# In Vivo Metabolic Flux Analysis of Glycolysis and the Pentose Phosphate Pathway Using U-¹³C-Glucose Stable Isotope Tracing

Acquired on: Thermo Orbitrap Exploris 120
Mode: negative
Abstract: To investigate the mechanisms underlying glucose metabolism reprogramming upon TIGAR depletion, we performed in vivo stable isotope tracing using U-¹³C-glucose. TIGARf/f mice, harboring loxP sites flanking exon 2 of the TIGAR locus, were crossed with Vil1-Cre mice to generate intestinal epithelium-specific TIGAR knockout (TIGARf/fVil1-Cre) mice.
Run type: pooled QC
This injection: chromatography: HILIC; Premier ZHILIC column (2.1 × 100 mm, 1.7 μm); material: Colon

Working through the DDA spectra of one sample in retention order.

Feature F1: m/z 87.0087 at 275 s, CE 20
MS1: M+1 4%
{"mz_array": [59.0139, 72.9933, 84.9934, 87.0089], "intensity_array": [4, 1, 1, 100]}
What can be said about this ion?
C3H3O3-; most likely C3H4O3 as [M-H]-. No structure assigned.
Ranked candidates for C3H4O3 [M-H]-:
Pyruvic acid, CC(=O)C(=O)O: 0.20
2,3-dihydroxyprop-2-enal, O=CC(O)=CO: 0.04
3-Oxopropanoic acid, O=CCC(=O)O: 0.03
not listed: 0.73
Assigned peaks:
59.0139 C2H3O2- (CO lost)
72.9933 C2HO3- (CH2 lost)
87.0089 C3H3O3- precursor

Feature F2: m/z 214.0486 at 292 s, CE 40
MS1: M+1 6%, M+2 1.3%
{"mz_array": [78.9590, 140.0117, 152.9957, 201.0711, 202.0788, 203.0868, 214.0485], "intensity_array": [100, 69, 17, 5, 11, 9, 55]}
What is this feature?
Composition C5H13NO6P-; not identified further.
Assigned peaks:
78.9590 O3P-
140.0117 C2H7NO4P- (C3H6O2 lost)
152.9957 C3H6O5P- (C2H7NO lost)
214.0485 C5H13NO6P- precursor

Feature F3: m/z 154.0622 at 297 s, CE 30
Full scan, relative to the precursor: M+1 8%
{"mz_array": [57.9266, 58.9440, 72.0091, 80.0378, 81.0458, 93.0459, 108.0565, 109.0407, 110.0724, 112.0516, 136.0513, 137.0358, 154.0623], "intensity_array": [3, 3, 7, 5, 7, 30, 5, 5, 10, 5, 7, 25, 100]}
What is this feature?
Level 2: histidine | C6H9N3O2 | [M-H]- | NC(Cc1cnc[nH]1)C(=O)O.
Assigned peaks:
72.0091 C2H2NO2- (C4H6N2 lost)
80.0378 C4H4N2-•
81.0458 C4H5N2- (C2H3NO2 lost)
93.0459 C5H5N2- (CH3NO2 lost)
108.0565 C5H6N3- (CH2O2 lost)
109.0407 C5H5N2O- (CH3NO lost)
110.0724 C5H8N3- (CO2 lost)
136.0513 C6H6N3O- (H2O lost)
137.0358 C6H5N2O2- (NH3 lost)
154.0623 C6H8N3O2- precursor

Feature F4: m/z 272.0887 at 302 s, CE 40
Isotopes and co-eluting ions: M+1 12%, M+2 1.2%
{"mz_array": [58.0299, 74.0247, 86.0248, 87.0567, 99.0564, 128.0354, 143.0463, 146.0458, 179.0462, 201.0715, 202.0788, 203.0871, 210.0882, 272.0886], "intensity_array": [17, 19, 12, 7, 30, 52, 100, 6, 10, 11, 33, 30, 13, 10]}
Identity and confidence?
Composition C10H14N3O6-; not identified further.
Assigned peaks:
58.0299 C2H4NO-
74.0247 C2H4NO2-
86.0248 C3H4NO2-
87.0567 C3H7N2O-
99.0564 C4H7N2O-
128.0354 C5H6NO3-
143.0463 C5H7N2O3-
146.0458 C5H8NO4-
179.0462 C8H7N2O3- (C2H7NO3 lost)
210.0882 C9H12N3O3- (CH2O3 lost)
272.0886 C10H14N3O6- precursor

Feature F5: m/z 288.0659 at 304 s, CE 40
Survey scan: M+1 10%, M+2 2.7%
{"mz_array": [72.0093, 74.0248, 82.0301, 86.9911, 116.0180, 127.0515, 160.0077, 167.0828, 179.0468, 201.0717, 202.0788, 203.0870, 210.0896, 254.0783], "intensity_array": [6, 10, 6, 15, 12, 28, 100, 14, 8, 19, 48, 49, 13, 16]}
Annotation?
Composition C10H14N3O5S-; not identified further.
Assigned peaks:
72.0093 C2H2NO2-
74.0248 C2H4NO2-
82.0301 C4H4NO-
86.9911 C3H3OS-
116.0180 C4H6NOS-
127.0515 C5H7N2O2-
160.0077 C5H6NO3S-
167.0828 C8H11N2O2-
179.0468 C8H7N2O3-
254.0783 C10H12N3O5- (H2S lost)

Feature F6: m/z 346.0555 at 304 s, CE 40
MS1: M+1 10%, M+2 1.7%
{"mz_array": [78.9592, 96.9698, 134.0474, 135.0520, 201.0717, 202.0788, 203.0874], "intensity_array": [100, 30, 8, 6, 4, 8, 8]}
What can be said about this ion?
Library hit: adenosine 5'-monophosphate; C10H14N5O7P; [M-H]-; Nc1ncnc2c1ncn2C1OC(COP(=O)(O)O)C(O)C1O. Alternative with the same formula: 3'-AMP (Nc1ncnc2c1ncn2C1OC(CO)C(OP(=O)(O)O)C1O).
Assigned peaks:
78.9592 O3P-
96.9698 H2O4P-
134.0474 C5H4N5-

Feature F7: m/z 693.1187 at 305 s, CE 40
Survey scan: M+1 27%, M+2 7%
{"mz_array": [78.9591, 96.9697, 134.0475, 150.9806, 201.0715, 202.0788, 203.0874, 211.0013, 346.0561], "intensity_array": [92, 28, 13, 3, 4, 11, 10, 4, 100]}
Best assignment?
Composition C20H27N10O14P2-; not identified further. Class: Purine nucleotides.
Assigned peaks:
78.9591 O3P-
96.9697 H2O4P-
134.0475 C5H4N5-

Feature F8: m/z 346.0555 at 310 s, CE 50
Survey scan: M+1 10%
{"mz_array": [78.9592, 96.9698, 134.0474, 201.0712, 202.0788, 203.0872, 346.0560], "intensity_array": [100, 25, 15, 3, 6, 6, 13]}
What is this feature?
Level 2: adenosine 5'-monophosphate | C10H14N5O7P | [M-H]- | Nc1ncnc2c1ncn2C1OC(COP(=O)(O)O)C(O)C1O Could also be 3'-AMP (Nc1ncnc2c1ncn2C1OC(CO)C(OP(=O)(O)O)C1O).
Assigned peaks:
78.9592 O3P-
96.9698 H2O4P-
134.0474 C5H4N5-
346.0560 C10H13N5O7P- precursor

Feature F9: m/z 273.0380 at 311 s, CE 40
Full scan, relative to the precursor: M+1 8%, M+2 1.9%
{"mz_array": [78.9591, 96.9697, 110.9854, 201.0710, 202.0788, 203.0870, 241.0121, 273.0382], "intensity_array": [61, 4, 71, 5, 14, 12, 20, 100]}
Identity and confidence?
Composition C7H14O9P-; not identified further.
Assigned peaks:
78.9591 O3P-
96.9697 H2O4P-
110.9854 CH4O4P-
241.0121 C6H10O8P- (CH4O lost)
273.0382 C7H14O9P- precursor

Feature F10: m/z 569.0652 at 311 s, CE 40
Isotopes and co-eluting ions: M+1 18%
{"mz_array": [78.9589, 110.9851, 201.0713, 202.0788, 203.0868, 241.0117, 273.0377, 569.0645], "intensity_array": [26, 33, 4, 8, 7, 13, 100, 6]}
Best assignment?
Composition C14H28NaO18P2-; not identified further. Another ion of the same compound would help confirm this.
Assigned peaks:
78.9589 O3P-
569.0645 C14H28NaO18P2- precursor

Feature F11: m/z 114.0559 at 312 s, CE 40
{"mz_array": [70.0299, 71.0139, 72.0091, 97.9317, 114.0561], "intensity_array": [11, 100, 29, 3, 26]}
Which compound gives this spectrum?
Composition C5H8NO2-; not identified further. Class: Carboxylic acids and derivatives.
Assigned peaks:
70.0299 C3H4NO- (C2H4O lost)
71.0139 C3H3O2- (C2H5N lost)
72.0091 C2H2NO2- (C3H6 lost)
114.0561 C5H8NO2- precursor

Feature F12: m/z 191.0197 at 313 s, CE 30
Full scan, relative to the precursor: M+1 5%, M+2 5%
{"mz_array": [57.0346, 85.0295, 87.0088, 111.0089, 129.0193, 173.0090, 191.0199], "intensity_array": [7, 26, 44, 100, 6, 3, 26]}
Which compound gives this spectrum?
Citric acid, C6H8O7, [M-H]-, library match (level 2). SMILES C(=O)(O)CC(O)(CC(=O)O)C(=O)O.
Assigned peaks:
57.0346 C3H5O-
85.0295 C4H5O2-
87.0088 C3H3O3-
111.0089 C5H3O3- (CH4O4 lost)
129.0193 C5H5O4- (CH2O3 lost)
173.0090 C6H5O6- (H2O lost)
191.0199 C6H7O7- precursor

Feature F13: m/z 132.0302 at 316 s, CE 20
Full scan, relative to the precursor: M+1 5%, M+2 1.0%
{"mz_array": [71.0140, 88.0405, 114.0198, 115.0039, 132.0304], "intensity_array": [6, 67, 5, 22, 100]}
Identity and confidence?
Composition C4H6NO4-; not identified further. Class: Carboxylic acids and derivatives.
Assigned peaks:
71.0140 C3H3O2- (CH3NO2 lost)
88.0405 C3H6NO2- (CO2 lost)
114.0198 C4H4NO3- (H2O lost)
115.0039 C4H3O4- (NH3 lost)
132.0304 C4H6NO4- precursor

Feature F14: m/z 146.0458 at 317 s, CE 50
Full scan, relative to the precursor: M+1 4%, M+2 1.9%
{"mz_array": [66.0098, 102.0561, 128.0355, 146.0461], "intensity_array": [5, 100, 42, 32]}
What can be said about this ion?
Composition C5H8NO4-; not identified further.
Assigned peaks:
102.0561 C4H8NO2- (CO2 lost)
128.0355 C5H6NO3- (H2O lost)
146.0461 C5H8NO4- precursor

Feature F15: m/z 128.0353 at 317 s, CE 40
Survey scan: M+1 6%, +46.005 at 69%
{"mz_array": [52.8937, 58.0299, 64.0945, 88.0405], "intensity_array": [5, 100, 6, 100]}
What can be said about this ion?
Composition C5H6NO3-; not identified further.
Assigned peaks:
58.0299 C2H4NO- (C3H2O2 lost)

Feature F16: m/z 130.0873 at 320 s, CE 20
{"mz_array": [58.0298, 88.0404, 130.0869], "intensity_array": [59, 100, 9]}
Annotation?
Composition C6H12NO2-; not identified further.
Assigned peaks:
58.0298 C2H4NO- (C4H8O lost)
88.0404 C3H6NO2- (C3H6 lost)
130.0869 C6H12NO2- precursor

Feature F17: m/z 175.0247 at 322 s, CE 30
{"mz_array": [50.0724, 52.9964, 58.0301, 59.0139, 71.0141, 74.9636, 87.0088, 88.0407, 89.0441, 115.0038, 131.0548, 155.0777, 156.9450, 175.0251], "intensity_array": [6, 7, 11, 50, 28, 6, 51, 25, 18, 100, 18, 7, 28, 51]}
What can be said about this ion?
Composition C6H7O6-; not identified further. Class: Dihydrofurans.
Assigned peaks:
59.0139 C2H3O2-
71.0141 C3H3O2-
87.0088 C3H3O3- (C3H4O3 lost)
115.0038 C4H3O4- (C2H4O2 lost)
175.0251 C6H7O6- precursor

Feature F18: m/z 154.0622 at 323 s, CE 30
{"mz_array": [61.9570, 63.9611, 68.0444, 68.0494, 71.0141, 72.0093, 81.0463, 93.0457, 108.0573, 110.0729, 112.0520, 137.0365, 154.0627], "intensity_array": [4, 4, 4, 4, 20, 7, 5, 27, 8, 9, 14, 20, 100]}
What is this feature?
Composition C6H8N3O2-; not identified further. Class: Carboxylic acids and derivatives.
Assigned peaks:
71.0141 C3H3O2- (C3H5N3 lost)
72.0093 C2H2NO2- (C4H6N2 lost)
81.0463 C4H5N2- (C2H3NO2 lost)
93.0457 C5H5N2- (CH3NO2 lost)
108.0573 C5H6N3- (CH2O2 lost)
110.0729 C5H8N3- (CO2 lost)
112.0520 C4H6N3O- (C2H2O lost)
137.0365 C6H5N2O2- (NH3 lost)
154.0627 C6H8N3O2- precursor

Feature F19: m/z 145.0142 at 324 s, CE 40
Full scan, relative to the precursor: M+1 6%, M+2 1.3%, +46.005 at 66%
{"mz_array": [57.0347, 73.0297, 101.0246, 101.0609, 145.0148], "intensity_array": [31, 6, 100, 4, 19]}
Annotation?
Composition C5H5O5-; not identified further.
Assigned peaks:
57.0347 C3H5O- (C2O4 lost)
73.0297 C3H5O2- (C2O3 lost)
101.0246 C4H5O3- (CO2 lost)
145.0148 C5H5O5- precursor

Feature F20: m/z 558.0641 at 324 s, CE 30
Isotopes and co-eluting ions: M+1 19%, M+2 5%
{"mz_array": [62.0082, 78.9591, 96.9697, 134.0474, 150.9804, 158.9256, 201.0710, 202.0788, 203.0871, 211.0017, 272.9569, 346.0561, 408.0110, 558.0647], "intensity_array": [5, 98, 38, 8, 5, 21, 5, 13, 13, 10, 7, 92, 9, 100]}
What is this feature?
Adenosine 5'-diphosphoribose, C15H23N5O14P2, [M-H]-, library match (level 2). SMILES Nc1ncnc2c1ncn2C1OC(COP(=O)(O)OP(=O)(O)OCC2OC(O)C(O)C2O)C(O)C1O Ambiguous: Nc1ncnc2c1ncn2C1OC(COP(=O)(O)OP(=O)(O)OCC(O)C(O)C(O)C=O)C(O)C1O fits too.
Assigned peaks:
78.9591 O3P-
96.9697 H2O4P-
134.0474 C5H4N5-
150.9804 C3H4O5P-
211.0017 C5H8O7P-
272.9569 C5H7O9P2-
346.0561 C10H13N5O7P-
558.0647 C15H22N5O14P2- precursor
